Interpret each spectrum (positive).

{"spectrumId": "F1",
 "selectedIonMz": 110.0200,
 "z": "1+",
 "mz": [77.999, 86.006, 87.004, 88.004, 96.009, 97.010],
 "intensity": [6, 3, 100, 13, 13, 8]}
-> Unknown. Retention 408 s.

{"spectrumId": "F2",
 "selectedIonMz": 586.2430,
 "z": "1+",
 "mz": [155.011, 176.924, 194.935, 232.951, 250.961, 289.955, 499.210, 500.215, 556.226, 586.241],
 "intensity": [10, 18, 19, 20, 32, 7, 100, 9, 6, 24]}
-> Unassigned. Retention 405 s.

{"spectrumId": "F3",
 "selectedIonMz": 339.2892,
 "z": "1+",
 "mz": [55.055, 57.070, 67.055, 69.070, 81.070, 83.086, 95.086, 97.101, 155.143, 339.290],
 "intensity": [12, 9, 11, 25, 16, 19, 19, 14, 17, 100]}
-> Ion formula C21H39O3+; adduct and structure open. Estimated probability 1.00. Retention 380 s.
Peak assignments: 339.290: C21H39O3+ (precursor) | 155.143: C10H19O+ | 97.101: C7H13+ | 95.086: C7H11+ | 83.086: C6H11+ | 81.070: C6H9+ | 69.070: C5H9+ | 67.055: C5H7+ | 57.070: C4H9+ | 55.055: C4H7+

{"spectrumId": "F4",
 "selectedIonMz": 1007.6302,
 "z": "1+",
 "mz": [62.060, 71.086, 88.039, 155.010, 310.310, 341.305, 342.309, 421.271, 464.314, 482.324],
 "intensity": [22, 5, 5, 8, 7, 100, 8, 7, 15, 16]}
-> Unknown. Retention 407 s.

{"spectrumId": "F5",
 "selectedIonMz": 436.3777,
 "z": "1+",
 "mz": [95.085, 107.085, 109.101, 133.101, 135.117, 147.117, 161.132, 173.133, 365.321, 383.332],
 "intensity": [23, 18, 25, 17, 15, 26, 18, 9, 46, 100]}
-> Level 3: related to the [M+NH4]+ ion of trihydroxycholestanoic acid, CC(CCCC(C)C1CCC2C3C(O)CC4CC(O)CCC4(C)C3CC(O)C12C)C(=O)O, with -O2 (-31.9898 Da). So [M+NH4]+ of C27H46O3. Treat the relationship as a lead only. Retention 314 s.
Peak assignments: 383.332: C27H43O+ | 365.321: C27H41+ | 173.133: C13H17+ | 161.132: C12H17+ | 147.117: C11H15+ | 135.117: C10H15+ | 133.101: C10H13+ | 109.101: C8H13+ | 107.085: C8H11+ | 95.085: C7H11+

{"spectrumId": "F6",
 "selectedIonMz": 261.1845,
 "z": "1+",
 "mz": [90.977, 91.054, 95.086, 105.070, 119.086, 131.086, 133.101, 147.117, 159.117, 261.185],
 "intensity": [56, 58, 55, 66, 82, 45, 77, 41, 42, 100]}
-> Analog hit: FA 20:4;O | [M+H-H2O]+ | delta -42.0470 | -C3H6. That gives C17H25O2+. The link is tentative. Retention 326 s.
Peak assignments: 261.185: C17H25O2+ (precursor) | 159.117: C12H15+ | 147.117: C11H15+ | 133.101: C10H13+ | 131.086: C10H11+ | 119.086: C9H11+ | 105.070: C8H9+ | 95.086: C7H11+ | 91.054: C7H7+
